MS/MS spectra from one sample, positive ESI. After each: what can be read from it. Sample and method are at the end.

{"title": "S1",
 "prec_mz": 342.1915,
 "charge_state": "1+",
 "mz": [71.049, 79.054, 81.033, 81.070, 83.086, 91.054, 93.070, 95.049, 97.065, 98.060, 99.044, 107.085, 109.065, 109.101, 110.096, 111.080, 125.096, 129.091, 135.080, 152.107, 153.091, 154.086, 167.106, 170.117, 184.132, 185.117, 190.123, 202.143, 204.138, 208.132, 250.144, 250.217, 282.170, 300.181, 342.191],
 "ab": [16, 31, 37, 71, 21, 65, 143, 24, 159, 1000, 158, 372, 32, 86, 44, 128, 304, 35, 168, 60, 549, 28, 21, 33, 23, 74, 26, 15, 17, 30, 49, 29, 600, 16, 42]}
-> Composition C17H28NO6+; not identified further. Estimated probability 0.96. It comes off at 427 s.
Assigned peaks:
- 81.070: C6H9+
- 91.054: C7H7+
- 93.070: C7H9+
- 97.065: C6H9O+
- 98.060: C5H8NO+
- 99.044: C5H7O2+
- 107.085: C8H11+
- 109.101: C8H13+
- 110.096: C7H12N+
- 111.080: C7H11O+
- 125.096: C8H13O+
- 135.080: C9H11O+
- 152.107: C9H14NO+
- 153.091: C9H13O2+
- 185.117: C10H17O3+
- 250.144: C14H20NO3+
- 282.170: C15H24NO4+
- 342.191: C17H28NO6+ (precursor)

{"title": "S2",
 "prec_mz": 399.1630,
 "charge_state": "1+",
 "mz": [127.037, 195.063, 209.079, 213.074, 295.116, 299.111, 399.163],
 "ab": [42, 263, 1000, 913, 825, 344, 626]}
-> Likely formula C17H28O9 ([M+Na]+, ion C17H28NaO9+). Likely class: Carboxylic acids and derivatives. Estimated probability 0.99. It comes off at 433 s.
Structure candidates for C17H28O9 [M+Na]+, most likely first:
- COC(=O)CC(C)OC(=O)CC(C)OC(=O)CC(C)OC(=O)CC(C)O (in silico) (0.20)
- something else (0.80)
Assigned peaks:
- 127.037: C4H8NaO3+
- 195.063: C8H12NaO4+
- 209.079: C9H14NaO4+
- 213.074: C8H14NaO5+
- 295.116: C13H20NaO6+
- 299.111: C12H20NaO7+
- 399.163: C17H28NaO9+ (precursor)

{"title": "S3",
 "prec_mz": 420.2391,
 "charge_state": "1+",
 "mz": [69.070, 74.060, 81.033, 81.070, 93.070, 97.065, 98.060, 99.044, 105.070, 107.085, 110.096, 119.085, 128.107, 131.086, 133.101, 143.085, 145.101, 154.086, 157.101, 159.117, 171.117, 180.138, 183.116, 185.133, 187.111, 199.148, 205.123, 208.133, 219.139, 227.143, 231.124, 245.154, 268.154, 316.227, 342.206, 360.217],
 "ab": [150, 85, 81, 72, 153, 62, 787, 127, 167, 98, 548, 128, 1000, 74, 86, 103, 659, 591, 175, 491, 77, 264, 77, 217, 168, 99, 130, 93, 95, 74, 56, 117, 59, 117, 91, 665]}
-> Composition C23H34NO6+; not identified further. Estimated probability 0.98. It comes off at 433 s.
Assigned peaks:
- 69.070: C5H9+
- 74.060: C3H8NO+
- 81.033: C5H5O+
- 81.070: C6H9+
- 93.070: C7H9+
- 97.065: C6H9O+
- 98.060: C5H8NO+
- 99.044: C5H7O2+
- 105.070: C8H9+
- 107.085: C8H11+
- 110.096: C7H12N+
- 119.085: C9H11+
- 128.107: C7H14NO+
- 131.086: C10H11+
- 133.101: C10H13+
- 143.085: C11H11+
- 145.101: C11H13+
- 154.086: C8H12NO2+
- 157.101: C12H13+
- 159.117: C12H15+
- 171.117: C13H15+
- 180.138: C11H18NO+
- 183.116: C14H15+
- 185.133: C14H17+
- 187.111: C13H15O+
- 199.148: C15H19+
- 205.123: C13H17O2+
- 208.133: C12H18NO2+
- 219.139: C14H19O2+
- 227.143: C16H19O+
- 245.154: C16H21O2+
- 268.154: C14H22NO4+
- 316.227: C20H30NO2+
- 342.206: C21H28NO3+
- 360.217: C21H30NO4+

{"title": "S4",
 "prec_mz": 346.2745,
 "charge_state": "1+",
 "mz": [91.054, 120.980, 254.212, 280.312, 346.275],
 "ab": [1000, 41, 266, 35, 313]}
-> Composition C22H36NO2+; not identified further. Estimated probability 0.99. It comes off at 436 s.
Structure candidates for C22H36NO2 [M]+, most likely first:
- CC1C(OCC(O)C[N+](C)(C)Cc2ccccc2)C2CCC1C2(C)C (0.06)
- something else (0.94)
Assigned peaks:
- 91.054: C7H7+
- 254.212: C15H28NO2+
- 346.275: C22H36NO2+ (precursor)

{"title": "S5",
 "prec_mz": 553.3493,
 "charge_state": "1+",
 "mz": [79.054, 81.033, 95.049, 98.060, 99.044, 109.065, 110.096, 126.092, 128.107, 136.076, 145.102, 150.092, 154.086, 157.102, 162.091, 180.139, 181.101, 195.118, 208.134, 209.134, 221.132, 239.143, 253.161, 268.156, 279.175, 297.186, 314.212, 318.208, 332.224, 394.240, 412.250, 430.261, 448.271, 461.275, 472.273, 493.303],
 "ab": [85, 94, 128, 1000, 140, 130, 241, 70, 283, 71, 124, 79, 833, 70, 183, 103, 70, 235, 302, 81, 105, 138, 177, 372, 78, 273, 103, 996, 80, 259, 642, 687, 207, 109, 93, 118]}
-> Likely formula C29H45NO8 ([M+NH4]+, ion C29H49N2O8+). Estimated probability 0.98. It comes off at 441 s.
Assigned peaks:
- 79.054: C6H7+
- 81.033: C5H5O+
- 95.049: C6H7O+
- 98.060: C5H8NO+
- 99.044: C5H7O2+
- 109.065: C7H9O+
- 110.096: C7H12N+
- 126.092: C7H12NO+
- 128.107: C7H14NO+
- 136.076: C8H10NO+
- 145.102: C11H13+
- 150.092: C9H12NO+
- 154.086: C8H12NO2+
- 157.102: C12H13+
- 162.091: C10H12NO+
- 180.139: C11H18NO+
- 181.101: C14H13+
- 195.118: C15H15+
- 208.134: C12H18NO2+
- 221.132: C17H17+
- 239.143: C17H19O+
- 268.156: C17H20N2O+•
- 279.175: C20H23O+
- 314.212: C20H28NO2+
- 318.208: C19H28NO3+
- 448.271: C28H36N2O3+•
- 493.303: C27H43NO7+•

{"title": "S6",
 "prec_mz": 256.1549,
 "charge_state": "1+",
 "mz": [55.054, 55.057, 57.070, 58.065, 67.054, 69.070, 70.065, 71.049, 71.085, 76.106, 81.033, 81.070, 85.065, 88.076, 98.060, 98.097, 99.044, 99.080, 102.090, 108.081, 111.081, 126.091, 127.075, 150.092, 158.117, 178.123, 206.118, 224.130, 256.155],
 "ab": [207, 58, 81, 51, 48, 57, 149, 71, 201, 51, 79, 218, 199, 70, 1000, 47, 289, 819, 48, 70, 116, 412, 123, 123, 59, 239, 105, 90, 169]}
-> Composition C13H22NO4+; not identified further. Estimated probability 0.95. It comes off at 443 s.
Assigned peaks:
- 55.054: C4H7+
- 57.070: C4H9+
- 58.065: C3H8N+
- 67.054: C5H7+
- 69.070: C5H9+
- 70.065: C4H8N+
- 71.049: C4H7O+
- 71.085: C5H11+
- 81.033: C5H5O+
- 81.070: C6H9+
- 85.065: C5H9O+
- 88.076: C4H10NO+
- 98.060: C5H8NO+
- 98.097: C6H12N+
- 99.044: C5H7O2+
- 99.080: C6H11O+
- 102.090: C5H12NO+
- 108.081: C7H10N+
- 111.081: C7H11O+
- 126.091: C7H12NO+
- 127.075: C7H11O2+
- 150.092: C9H12NO+
- 158.117: C8H16NO2+
- 178.123: C11H16NO+
- 206.118: C12H16NO2+
- 256.155: C13H22NO4+ (precursor)

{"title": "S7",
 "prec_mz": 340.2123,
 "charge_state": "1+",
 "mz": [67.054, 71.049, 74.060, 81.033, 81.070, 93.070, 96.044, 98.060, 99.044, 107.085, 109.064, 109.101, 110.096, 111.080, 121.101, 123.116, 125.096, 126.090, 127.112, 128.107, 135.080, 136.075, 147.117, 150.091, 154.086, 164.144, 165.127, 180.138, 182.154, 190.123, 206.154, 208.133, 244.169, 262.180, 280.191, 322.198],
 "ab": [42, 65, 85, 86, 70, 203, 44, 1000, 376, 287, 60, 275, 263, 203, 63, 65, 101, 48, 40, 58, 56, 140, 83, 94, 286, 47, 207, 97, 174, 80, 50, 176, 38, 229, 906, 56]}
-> Composition C18H30NO5+; not identified further. Estimated probability 0.98. It comes off at 449 s.
Assigned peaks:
- 67.054: C5H7+
- 71.049: C4H7O+
- 74.060: C3H8NO+
- 81.033: C5H5O+
- 81.070: C6H9+
- 93.070: C7H9+
- 96.044: C5H6NO+
- 98.060: C5H8NO+
- 99.044: C5H7O2+
- 107.085: C8H11+
- 109.064: C7H9O+
- 109.101: C8H13+
- 110.096: C7H12N+
- 111.080: C7H11O+
- 121.101: C9H13+
- 123.116: C9H15+
- 125.096: C8H13O+
- 126.090: C7H12NO+
- 128.107: C7H14NO+
- 135.080: C9H11O+
- 136.075: C8H10NO+
- 147.117: C11H15+
- 150.091: C9H12NO+
- 154.086: C8H12NO2+
- 164.144: C11H18N+
- 165.127: C11H17O+
- 180.138: C11H18NO+
- 182.154: C11H20NO+
- 190.123: C12H16NO+
- 206.154: C13H20NO+
- 208.133: C12H18NO2+
- 262.180: C16H24NO2+
- 280.191: C16H26NO3+

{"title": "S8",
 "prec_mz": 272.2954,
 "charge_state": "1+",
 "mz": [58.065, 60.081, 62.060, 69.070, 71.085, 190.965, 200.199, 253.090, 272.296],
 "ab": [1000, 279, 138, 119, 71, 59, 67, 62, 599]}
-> Likely formula C17H38NO ([M]+, ion C17H38NO+). Estimated probability 0.94. It comes off at 453 s.
Structure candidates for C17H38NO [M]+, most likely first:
- 2-hydroxytetradecyl(trimethyl)azanium, CCCCCCCCCCCCC(O)C[N+](C)(C)C (0.48)
- 14-hydroxytetradecyl(trimethyl)azanium, C[N+](C)(C)CCCCCCCCCCCCCCO (0.05)
- 3-hydroxytetradecyl(trimethyl)azanium, CCCCCCCCCCCC(O)CC[N+](C)(C)C (0.03)
- something else (0.44)
Assigned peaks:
- 58.065: C3H8N+
- 60.081: C3H10N+
- 62.060: C2H8NO+
- 69.070: C5H9+
- 71.085: C5H11+
- 272.296: C17H38NO+ (precursor)

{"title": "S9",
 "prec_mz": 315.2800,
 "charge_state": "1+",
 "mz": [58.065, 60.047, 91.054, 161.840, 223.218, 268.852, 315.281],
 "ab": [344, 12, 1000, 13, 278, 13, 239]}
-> Composition C21H35N2+; not identified further. Estimated probability 1.00. It comes off at 454 s.
Assigned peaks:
- 58.065: C3H8N+
- 91.054: C7H7+
- 223.218: C14H27N2+
- 315.281: C21H35N2+ (precursor)

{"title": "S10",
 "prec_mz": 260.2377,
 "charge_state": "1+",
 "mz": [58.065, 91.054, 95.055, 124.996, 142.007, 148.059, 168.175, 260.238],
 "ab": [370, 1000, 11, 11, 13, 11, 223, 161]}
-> Composition C18H30N+; not identified further. Estimated probability 1.00. It comes off at 457 s.
Assigned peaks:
- 58.065: C3H8N+
- 91.054: C7H7+
- 168.175: C11H22N+
- 260.238: C18H30N+ (precursor)

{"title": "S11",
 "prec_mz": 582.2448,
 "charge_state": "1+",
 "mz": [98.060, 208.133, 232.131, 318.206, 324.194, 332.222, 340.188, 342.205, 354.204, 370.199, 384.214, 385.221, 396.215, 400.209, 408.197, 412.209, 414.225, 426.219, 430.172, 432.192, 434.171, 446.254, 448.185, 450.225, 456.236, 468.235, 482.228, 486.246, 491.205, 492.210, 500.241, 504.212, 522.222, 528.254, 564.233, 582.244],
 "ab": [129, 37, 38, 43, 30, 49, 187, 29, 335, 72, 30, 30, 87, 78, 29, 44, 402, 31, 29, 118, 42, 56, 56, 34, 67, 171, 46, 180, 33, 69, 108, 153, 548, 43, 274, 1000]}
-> Likely formula C27H42ClNO9 ([M+Na]+, ion C27H42ClNNaO9+). Likely class: Fatty Acyls. Estimated probability 0.99. It comes off at 459 s.
Assigned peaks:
- 98.060: C5H8NO+
- 208.133: C12H18NO2+
- 232.131: C12H19NNaO2+
- 318.206: C19H28NO3+
- 332.222: C20H30NO3+
- 385.221: C20H33O7+
- 426.219: C26H33ClNO2+
- 434.171: C21H30ClNNaO5+
- 446.254: C25H36NO6+
- 448.185: C22H32ClNNaO5+
- 491.205: C23H36ClO9+
- 492.210: C24H36ClNNaO6+
- 500.241: C25H39ClNO7+
- 504.212: C25H36ClNNaO6+
- 522.222: C25H38ClNNaO7+
- 564.233: C27H40ClNNaO8+
- 582.244: C27H42ClNNaO9+ (precursor)

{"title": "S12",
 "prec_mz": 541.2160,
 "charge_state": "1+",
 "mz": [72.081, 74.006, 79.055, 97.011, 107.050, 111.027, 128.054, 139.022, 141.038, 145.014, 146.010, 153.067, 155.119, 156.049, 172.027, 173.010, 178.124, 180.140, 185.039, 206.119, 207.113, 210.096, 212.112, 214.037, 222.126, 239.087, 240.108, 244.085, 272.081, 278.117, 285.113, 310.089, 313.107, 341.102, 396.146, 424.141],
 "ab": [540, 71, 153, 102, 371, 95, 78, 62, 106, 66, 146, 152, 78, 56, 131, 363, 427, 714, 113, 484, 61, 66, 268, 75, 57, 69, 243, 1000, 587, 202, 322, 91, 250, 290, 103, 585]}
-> [M+H]+ of C24H36N4O6S2: Romidepsin, CC=C1NC(=O)C2CSSCCC=CC(CC(=O)NC(C(C)C)C(=O)N2)OC(=O)C(C(C)C)NC1=O, or an isomer much like it. Estimated probability 0.98. It comes off at 460 s.
Structure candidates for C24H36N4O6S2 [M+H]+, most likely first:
- Romidepsin, CC=C1NC(=O)C2CSSCCC=CC(CC(=O)NC(C(C)C)C(=O)N2)OC(=O)C(C(C)C)NC1=O (0.98)
- something else (0.02)
Assigned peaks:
- 72.081: C4H10N+
- 74.006: C2H4NS+
- 79.055: C6H7+
- 97.011: C5H5S+
- 107.050: C7H7O+
- 111.027: C6H7S+
- 128.054: C6H10NS+
- 153.067: C7H9N2O2+
- 155.119: C8H15N2O+
- 172.027: C3H10NO5S+
- 207.113: C11H15N2O2+
- 212.112: C7H18NO6+
- 239.087: C8H19N2O2S2+
- 240.108: C9H22NO2S2+
- 244.085: C7H18NO6S+
- 272.081: C17H10N3O+
- 310.089: C10H20N3O4S2+
- 341.102: C14H19N3O5S+•
- 424.141: C18H24N4O6S+•

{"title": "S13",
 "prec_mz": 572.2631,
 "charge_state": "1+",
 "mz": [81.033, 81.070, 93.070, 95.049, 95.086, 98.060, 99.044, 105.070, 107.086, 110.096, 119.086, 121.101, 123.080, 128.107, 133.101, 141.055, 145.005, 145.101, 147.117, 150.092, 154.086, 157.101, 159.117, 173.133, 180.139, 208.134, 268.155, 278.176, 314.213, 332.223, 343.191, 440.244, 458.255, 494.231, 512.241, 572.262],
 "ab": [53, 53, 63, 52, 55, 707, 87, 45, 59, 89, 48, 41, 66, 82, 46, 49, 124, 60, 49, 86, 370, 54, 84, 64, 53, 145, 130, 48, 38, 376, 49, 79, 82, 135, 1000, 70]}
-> Likely formula C28H42ClNO9 ([M+H]+, ion C28H43ClNO9+). Estimated probability 0.93. It comes off at 461 s.
Structure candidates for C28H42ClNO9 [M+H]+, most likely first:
- Thailanstatin B, CC(=O)OC(C)C=CC(=O)NC1CC(C)C(CC=C(C)C=CC2OC(CC(=O)O)CC(O)(CCl)C2O)OC1C (0.56)
- something else (0.44)
Assigned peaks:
- 81.033: C5H5O+
- 81.070: C6H9+
- 93.070: C7H9+
- 95.049: C6H7O+
- 95.086: C7H11+
- 98.060: C5H8NO+
- 99.044: C5H7O2+
- 105.070: C8H9+
- 107.086: C8H11+
- 110.096: C7H12N+
- 119.086: C9H11+
- 121.101: C9H13+
- 123.080: C8H11O+
- 128.107: C7H14NO+
- 133.101: C10H13+
- 141.055: C7H9O3+
- 145.005: C6H6ClO2+
- 145.101: C11H13+
- 147.117: C11H15+
- 150.092: C9H12NO+
- 154.086: C8H12NO2+
- 157.101: C12H13+
- 159.117: C12H15+
- 173.133: C13H17+
- 180.139: C11H18NO+
- 208.134: C12H18NO2+
- 268.155: C14H22NO4+
- 332.223: C20H30NO3+
- 343.191: C21H27O4+
- 440.244: C26H34NO5+
- 458.255: C26H36NO6+
- 494.231: C26H37ClNO6+
- 512.241: C26H39ClNO7+
- 572.262: C28H43ClNO9+ (precursor)

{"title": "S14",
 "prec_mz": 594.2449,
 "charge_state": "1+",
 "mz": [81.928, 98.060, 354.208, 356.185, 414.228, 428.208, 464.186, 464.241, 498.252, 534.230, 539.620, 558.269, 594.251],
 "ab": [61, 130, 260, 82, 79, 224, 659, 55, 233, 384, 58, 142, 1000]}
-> No annotation. It comes off at 462 s.

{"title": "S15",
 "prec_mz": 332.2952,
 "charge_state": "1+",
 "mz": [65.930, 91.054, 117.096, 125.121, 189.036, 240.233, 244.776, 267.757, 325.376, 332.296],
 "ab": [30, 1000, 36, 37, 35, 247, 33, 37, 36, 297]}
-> Composition C22H38NO+; not identified further. Estimated probability 0.99. It comes off at 470 s.
Structure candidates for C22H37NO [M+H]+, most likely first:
- N-Benzylpentadecanamide, CCCCCCCCCCCCCCC(=O)NCc1ccccc1 (0.14)
- CC(C)CCC1(CCNCc2ccccc2)CCOC(C(C)C)C1 (0.05)
- something else (0.81)
Assigned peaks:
- 91.054: C7H7+
- 240.233: C15H30NO+
- 332.296: C22H38NO+ (precursor)

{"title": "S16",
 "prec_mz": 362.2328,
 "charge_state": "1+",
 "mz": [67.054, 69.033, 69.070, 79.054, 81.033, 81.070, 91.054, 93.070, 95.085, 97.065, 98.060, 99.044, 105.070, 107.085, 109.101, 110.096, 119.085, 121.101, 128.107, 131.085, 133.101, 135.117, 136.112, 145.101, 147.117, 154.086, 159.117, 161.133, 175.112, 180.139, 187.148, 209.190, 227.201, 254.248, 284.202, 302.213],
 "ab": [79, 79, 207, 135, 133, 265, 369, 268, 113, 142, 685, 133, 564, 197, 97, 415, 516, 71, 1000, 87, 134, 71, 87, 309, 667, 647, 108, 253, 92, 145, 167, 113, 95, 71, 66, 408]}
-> Composition C21H32NO4+; not identified further. Estimated probability 1.00. It comes off at 471 s.
Assigned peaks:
- 67.054: C5H7+
- 69.033: C4H5O+
- 69.070: C5H9+
- 79.054: C6H7+
- 81.033: C5H5O+
- 81.070: C6H9+
- 91.054: C7H7+
- 93.070: C7H9+
- 95.085: C7H11+
- 97.065: C6H9O+
- 98.060: C5H8NO+
- 99.044: C5H7O2+
- 105.070: C8H9+
- 107.085: C8H11+
- 109.101: C8H13+
- 110.096: C7H12N+
- 119.085: C9H11+
- 121.101: C9H13+
- 128.107: C7H14NO+
- 131.085: C10H11+
- 133.101: C10H13+
- 135.117: C10H15+
- 136.112: C9H14N+
- 145.101: C11H13+
- 147.117: C11H15+
- 154.086: C8H12NO2+
- 159.117: C12H15+
- 161.133: C12H17+
- 175.112: C12H15O+
- 180.139: C11H18NO+
- 187.148: C14H19+
- 209.190: C14H25O+
- 227.201: C14H27O2+

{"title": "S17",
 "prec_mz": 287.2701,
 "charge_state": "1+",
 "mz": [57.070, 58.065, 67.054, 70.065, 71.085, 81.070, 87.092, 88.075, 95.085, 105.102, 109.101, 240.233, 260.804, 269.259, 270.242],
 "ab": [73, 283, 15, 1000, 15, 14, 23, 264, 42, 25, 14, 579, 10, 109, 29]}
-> Likely formula C16H34N2O2 ([M+H]+, ion C16H35N2O2+). Estimated probability 0.99. It comes off at 473 s.
Assigned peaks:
- 57.070: C4H9+
- 58.065: C3H8N+
- 70.065: C4H8N+
- 88.075: C4H10NO+
- 95.085: C7H11+
- 240.233: C15H30NO+
- 269.259: C16H33N2O+

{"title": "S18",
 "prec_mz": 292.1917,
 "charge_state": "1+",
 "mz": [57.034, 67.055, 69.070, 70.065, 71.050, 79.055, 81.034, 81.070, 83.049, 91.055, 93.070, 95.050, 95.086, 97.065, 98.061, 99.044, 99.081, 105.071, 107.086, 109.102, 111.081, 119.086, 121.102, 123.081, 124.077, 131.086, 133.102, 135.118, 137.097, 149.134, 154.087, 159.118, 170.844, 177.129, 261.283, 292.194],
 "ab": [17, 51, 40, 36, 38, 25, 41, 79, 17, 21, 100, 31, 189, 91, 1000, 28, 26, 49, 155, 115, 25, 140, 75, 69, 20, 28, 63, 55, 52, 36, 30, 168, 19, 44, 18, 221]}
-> Composition C17H26NO3+; not identified further. Estimated probability 1.00. It comes off at 475 s.
Assigned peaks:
- 67.055: C5H7+
- 69.070: C5H9+
- 81.034: C5H5O+
- 81.070: C6H9+
- 93.070: C7H9+
- 95.086: C7H11+
- 97.065: C6H9O+
- 98.061: C5H8NO+
- 105.071: C8H9+
- 107.086: C8H11+
- 109.102: C8H13+
- 119.086: C9H11+
- 137.097: C9H13O+

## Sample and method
Source: Burkholderia
MS platform: Orbitrap ID-X
Extract: methanol pellet extraction
Medium: M9
Method: Orbitrap ID-X LC-MS/MS
Title: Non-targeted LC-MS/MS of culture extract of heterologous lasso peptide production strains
